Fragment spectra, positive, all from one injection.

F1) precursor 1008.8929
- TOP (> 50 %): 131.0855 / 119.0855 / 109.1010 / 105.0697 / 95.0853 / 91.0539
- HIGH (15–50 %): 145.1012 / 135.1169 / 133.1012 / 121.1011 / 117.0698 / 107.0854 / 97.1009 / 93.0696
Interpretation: Ion C65H118NO6+, likely [M+NH4]+ of C65H114O6; structure open. Likely class: Glycerolipids. tR 72.5 min.
Fragment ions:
91.0539 = C7H7+
93.0696 = C7H9+
95.0853 = C7H11+
97.1009 = C7H13+
105.0697 = C8H9+
107.0854 = C8H11+
109.1010 = C8H13+
117.0698 = C9H9+
119.0855 = C9H11+
121.1011 = C9H13+
131.0855 = C10H11+
133.1012 = C10H13+
135.1169 = C10H15+
145.1012 = C11H13+

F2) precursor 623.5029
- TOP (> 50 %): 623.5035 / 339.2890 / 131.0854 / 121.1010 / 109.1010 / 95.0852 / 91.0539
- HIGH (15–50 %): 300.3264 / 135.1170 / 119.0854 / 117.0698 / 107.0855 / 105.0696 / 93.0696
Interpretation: Ion C41H67O4+, likely [M+H-H2O]+ of C41H68O5; structure open. Likely class: Glycerolipids. tR 70.9 min.
Fragment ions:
91.0539 = C7H7+
93.0696 = C7H9+
95.0852 = C7H11+
105.0696 = C8H9+
107.0855 = C8H11+
109.1010 = C8H13+
117.0698 = C9H9+
119.0854 = C9H11+
121.1010 = C9H13+
131.0854 = C10H11+
135.1170 = C10H15+
339.2890 = C21H39O3+
623.5035 = C41H67O4+ (precursor)

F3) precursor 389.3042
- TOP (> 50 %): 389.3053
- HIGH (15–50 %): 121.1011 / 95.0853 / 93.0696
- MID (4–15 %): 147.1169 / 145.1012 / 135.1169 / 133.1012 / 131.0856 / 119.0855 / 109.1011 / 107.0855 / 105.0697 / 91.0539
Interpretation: Ion formula C25H41O3+; adduct and structure open. tR 62.9 min.
Fragment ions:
91.0539 = C7H7+
93.0696 = C7H9+
95.0853 = C7H11+
105.0697 = C8H9+
107.0855 = C8H11+
109.1011 = C8H13+
119.0855 = C9H11+
121.1011 = C9H13+
131.0856 = C10H11+
133.1012 = C10H13+
135.1169 = C10H15+
145.1012 = C11H13+
147.1169 = C11H15+
389.3053 = C25H41O3+ (precursor)

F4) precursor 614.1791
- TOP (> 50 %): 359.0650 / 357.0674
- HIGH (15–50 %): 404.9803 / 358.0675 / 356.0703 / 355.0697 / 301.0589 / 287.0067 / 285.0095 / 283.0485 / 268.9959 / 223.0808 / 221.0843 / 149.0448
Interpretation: Unknown. tR 58.6 min.

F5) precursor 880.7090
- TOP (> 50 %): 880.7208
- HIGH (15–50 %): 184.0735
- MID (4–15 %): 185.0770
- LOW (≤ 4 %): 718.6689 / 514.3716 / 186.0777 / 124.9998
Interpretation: ether phosphatidylcholine; PC O-44:4; C52H98NO7P; [M+H]+. Sum composition; the individual chains are not resolved. tR 65.1 min.
Fragment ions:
124.9998 = C2H6O4P+
184.0735 = C5H15NO4P+
880.7208 = C52H99NO7P+ (precursor)

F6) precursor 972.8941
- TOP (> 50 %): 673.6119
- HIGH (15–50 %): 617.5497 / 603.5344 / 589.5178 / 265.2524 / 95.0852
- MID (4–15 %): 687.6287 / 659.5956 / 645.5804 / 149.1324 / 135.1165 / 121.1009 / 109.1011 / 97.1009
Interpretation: Lipid: TG 59:3 (C62H114O6, [M+NH4]+). Only the total of carbons and double bonds is known. tR 72.8 min.
Fragment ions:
95.0852 = C7H11+
97.1009 = C7H13+
109.1011 = C8H13+
121.1009 = C9H13+
135.1165 = C10H15+
149.1324 = C11H17+
265.2524 = C18H33O+
589.5178 = C38H69O4+
603.5344 = C39H71O4+
617.5497 = C40H73O4+
645.5804 = C42H77O4+
659.5956 = C43H79O4+
673.6119 = C44H81O4+
687.6287 = C45H83O4+

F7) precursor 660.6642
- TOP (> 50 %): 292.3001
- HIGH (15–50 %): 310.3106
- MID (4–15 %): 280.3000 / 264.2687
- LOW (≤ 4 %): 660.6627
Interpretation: Ion formula C44H86NO2+; adduct and structure open. Likely class: Sphingolipids. tR 67.0 min.
Fragment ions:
264.2687 = C18H34N+
280.3000 = C19H38N+
292.3001 = C20H38N+
310.3106 = C20H40NO+
660.6627 = C44H86NO2+ (precursor)

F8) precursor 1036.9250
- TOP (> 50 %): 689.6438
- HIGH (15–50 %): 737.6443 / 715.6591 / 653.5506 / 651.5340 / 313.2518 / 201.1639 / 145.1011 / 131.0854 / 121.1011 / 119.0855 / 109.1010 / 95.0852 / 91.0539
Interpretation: Ion formula probably C67H122NO6+. tR 73.1 min.
Fragment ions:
91.0539 = C7H7+
95.0852 = C7H11+
109.1010 = C8H13+
119.0855 = C9H11+
121.1011 = C9H13+
131.0854 = C10H11+
145.1011 = C11H13+
201.1639 = C15H21+
313.2518 = C22H33O+
651.5340 = C43H71O4+
653.5506 = C43H73O4+
689.6438 = C45H85O4+
715.6591 = C47H87O4+
737.6443 = C49H85O4+

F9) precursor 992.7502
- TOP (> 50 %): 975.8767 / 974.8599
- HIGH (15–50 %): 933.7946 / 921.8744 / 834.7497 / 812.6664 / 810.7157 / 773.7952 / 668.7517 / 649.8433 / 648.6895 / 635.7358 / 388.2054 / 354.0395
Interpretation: Unassigned. tR 61.7 min.

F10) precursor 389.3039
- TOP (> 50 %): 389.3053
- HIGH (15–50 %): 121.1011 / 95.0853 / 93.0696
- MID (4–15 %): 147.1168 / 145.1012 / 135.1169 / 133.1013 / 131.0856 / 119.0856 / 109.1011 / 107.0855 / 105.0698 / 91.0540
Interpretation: Ion formula C25H41O3+; adduct and structure open. tR 64.9 min.
Fragment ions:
91.0540 = C7H7+
93.0696 = C7H9+
95.0853 = C7H11+
105.0698 = C8H9+
107.0855 = C8H11+
109.1011 = C8H13+
119.0856 = C9H11+
121.1011 = C9H13+
131.0856 = C10H11+
133.1013 = C10H13+
135.1169 = C10H15+
145.1012 = C11H13+
147.1168 = C11H15+
389.3053 = C25H41O3+ (precursor)

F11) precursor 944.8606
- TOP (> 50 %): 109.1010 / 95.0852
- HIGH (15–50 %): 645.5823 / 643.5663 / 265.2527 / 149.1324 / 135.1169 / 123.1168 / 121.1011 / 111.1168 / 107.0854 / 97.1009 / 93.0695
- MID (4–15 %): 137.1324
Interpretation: Ion formula C60H114NO6+; adduct and structure open. Likely class: Glycerolipids. tR 72.3 min.
Fragment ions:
93.0695 = C7H9+
95.0852 = C7H11+
97.1009 = C7H13+
107.0854 = C8H11+
109.1010 = C8H13+
111.1168 = C8H15+
121.1011 = C9H13+
123.1168 = C9H15+
135.1169 = C10H15+
137.1324 = C10H17+
149.1324 = C11H17+
265.2527 = C18H33O+
643.5663 = C42H75O4+
645.5823 = C42H77O4+

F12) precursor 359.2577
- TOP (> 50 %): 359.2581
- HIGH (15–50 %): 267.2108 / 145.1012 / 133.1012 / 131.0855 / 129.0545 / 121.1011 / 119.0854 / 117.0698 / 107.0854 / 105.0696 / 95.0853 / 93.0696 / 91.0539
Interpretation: Ion formula C23H35O3+; adduct and structure open. tR 62.2 min.
Fragment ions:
91.0539 = C7H7+
93.0696 = C7H9+
95.0853 = C7H11+
105.0696 = C8H9+
107.0854 = C8H11+
117.0698 = C9H9+
119.0854 = C9H11+
121.1011 = C9H13+
129.0545 = C6H9O3+
131.0855 = C10H11+
133.1012 = C10H13+
145.1012 = C11H13+
267.2108 = C20H27+ (loss of C3H8O3)
359.2581 = C23H35O3+ (precursor)

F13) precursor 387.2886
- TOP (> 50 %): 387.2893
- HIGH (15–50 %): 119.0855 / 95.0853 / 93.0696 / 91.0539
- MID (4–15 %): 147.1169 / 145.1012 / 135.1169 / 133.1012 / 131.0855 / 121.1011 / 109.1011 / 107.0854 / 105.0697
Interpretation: Ion formula C25H39O3+; adduct and structure open. tR 63.6 min.
Fragment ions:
91.0539 = C7H7+
93.0696 = C7H9+
95.0853 = C7H11+
105.0697 = C8H9+
107.0854 = C8H11+
109.1011 = C8H13+
119.0855 = C9H11+
121.1011 = C9H13+
131.0855 = C10H11+
133.1012 = C10H13+
135.1169 = C10H15+
145.1012 = C11H13+
147.1169 = C11H15+
387.2893 = C25H39O3+ (precursor)

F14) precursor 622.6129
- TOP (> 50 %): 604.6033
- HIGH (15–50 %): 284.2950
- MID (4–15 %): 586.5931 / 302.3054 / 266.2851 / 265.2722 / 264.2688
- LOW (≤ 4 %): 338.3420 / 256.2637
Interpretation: Ion C40H80NO3+, likely [M+H]+ of C40H79NO3; structure open. Likely class: Sphingolipids. tR 62.6 min.
Fragment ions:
264.2688 = C18H34N+
266.2851 = C18H36N+
284.2950 = C18H38NO+
302.3054 = C18H40NO2+
586.5931 = C40H76NO+ (loss of 2 H2O)
604.6033 = C40H78NO2+ (loss of H2O)

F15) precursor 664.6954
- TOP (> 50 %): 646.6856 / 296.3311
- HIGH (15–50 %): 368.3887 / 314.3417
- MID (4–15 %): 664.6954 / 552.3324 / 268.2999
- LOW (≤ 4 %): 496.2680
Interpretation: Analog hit: Cer 44:0;O2 | [M+H]+ | delta -15.9949 | -O. 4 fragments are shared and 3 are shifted. That gives C44H89NO2 ([M+H]+). The link is tentative. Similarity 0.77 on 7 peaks. tR 68.2 min.
Fragment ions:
268.2999 = C18H38N+
296.3311 = C20H42N+
314.3417 = C20H44NO+
368.3887 = C24H50NO+
646.6856 = C44H88NO+ (loss of H2O)
664.6954 = C44H90NO2+ (precursor)

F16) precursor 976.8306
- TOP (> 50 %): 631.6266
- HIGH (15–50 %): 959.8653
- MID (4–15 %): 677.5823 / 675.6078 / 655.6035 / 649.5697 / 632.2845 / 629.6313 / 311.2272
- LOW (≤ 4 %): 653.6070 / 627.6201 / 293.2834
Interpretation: Ion formula C63H110NO6+; adduct and structure open. Likely class: Glycerolipids. tR 70.9 min.
Fragment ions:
655.6035 = C44H79O3+
675.6078 = C47H79O2+

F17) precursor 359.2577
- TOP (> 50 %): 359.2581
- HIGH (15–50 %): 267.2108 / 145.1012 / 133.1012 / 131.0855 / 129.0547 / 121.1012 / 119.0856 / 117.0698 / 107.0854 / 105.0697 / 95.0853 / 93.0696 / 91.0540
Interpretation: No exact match. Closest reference: FA 20:4;O ([M+H-H2O]+ 303.2319), shifted by +56.0262 (+C3H4O). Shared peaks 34, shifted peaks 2. That gives C23H35O3+. The link is tentative. tR 59.5 min.
Fragment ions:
91.0540 = C7H7+
93.0696 = C7H9+
95.0853 = C7H11+
105.0697 = C8H9+
107.0854 = C8H11+
117.0698 = C9H9+
119.0856 = C9H11+
121.1012 = C9H13+
131.0855 = C10H11+
133.1012 = C10H13+
145.1012 = C11H13+
267.2108 = C20H27+ (loss of C3H8O3)
359.2581 = C23H35O3+ (precursor)

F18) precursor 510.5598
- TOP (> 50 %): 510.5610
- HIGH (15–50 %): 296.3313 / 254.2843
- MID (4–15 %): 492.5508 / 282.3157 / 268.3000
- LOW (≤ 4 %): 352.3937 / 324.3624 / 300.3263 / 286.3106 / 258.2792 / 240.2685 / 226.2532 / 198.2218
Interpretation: Ion C34H72NO+, likely [M+H]+ of C34H71NO; structure open. Likely class: Organonitrogen compounds. tR 65.4 min.
Fragment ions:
198.2218 = C13H28N+
254.2843 = C17H36N+
258.2792 = C16H36NO+
268.3000 = C18H38N+
282.3157 = C19H40N+
286.3106 = C18H40NO+
296.3313 = C20H42N+
300.3263 = C19H42NO+
324.3624 = C22H46N+ (loss of C12H26O)
352.3937 = C24H50N+ (loss of C10H22O)
492.5508 = C34H70N+ (loss of H2O)
510.5610 = C34H72NO+ (precursor)

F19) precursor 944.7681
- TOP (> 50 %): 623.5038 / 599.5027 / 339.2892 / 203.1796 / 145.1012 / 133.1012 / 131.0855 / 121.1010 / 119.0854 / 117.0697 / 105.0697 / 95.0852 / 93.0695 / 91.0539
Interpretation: Ion C61H102NO6+, likely [M+NH4]+ of C61H98O6; structure open. Likely class: Glycerolipids. tR 69.0 min.
Fragment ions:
91.0539 = C7H7+
93.0695 = C7H9+
95.0852 = C7H11+
105.0697 = C8H9+
117.0697 = C9H9+
119.0854 = C9H11+
121.1010 = C9H13+
131.0855 = C10H11+
133.1012 = C10H13+
145.1012 = C11H13+
203.1796 = C15H23+
339.2892 = C21H39O3+
599.5027 = C39H67O4+
623.5038 = C41H67O4+

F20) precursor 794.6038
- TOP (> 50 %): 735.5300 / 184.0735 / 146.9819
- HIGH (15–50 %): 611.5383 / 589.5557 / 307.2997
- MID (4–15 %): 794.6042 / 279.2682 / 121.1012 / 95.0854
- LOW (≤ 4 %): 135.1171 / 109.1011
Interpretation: Ion formula C44H86NNaO7P+; adduct and structure open. Likely class: Glycerophospholipids. tR 60.8 min.
Fragment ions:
95.0854 = C7H11+
121.1012 = C9H13+
146.9819 = C2H5NaO4P+
279.2682 = C19H35O+
307.2997 = C21H39O+
735.5300 = C41H77NaO7P+ (loss of C3H9N)
794.6042 = C44H86NNaO7P+ (precursor)

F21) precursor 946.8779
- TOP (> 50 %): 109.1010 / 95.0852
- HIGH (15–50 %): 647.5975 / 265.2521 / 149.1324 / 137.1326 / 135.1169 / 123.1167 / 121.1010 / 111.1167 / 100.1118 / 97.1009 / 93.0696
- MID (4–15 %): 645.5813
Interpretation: Ion formula C60H116NO6+; adduct and structure open. Likely class: Glycerolipids. tR 72.9 min.
Fragment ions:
93.0696 = C7H9+
95.0852 = C7H11+
97.1009 = C7H13+
109.1010 = C8H13+
111.1167 = C8H15+
121.1010 = C9H13+
123.1167 = C9H15+
135.1169 = C10H15+
137.1326 = C10H17+
149.1324 = C11H17+
265.2521 = C18H33O+
645.5813 = C42H77O4+
647.5975 = C42H79O4+

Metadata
Organism or sample type: Homo sapiens
Acquired on: LTQ Orbitrap Velos
Study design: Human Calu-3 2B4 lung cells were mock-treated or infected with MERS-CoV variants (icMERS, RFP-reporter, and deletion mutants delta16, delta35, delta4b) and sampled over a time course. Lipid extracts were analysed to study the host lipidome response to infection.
Run details: treatment: icMERS-CoV infection; material: Calu-3 2B4 cells; method: lipidomics, positive mode; time: 24 hours
Project: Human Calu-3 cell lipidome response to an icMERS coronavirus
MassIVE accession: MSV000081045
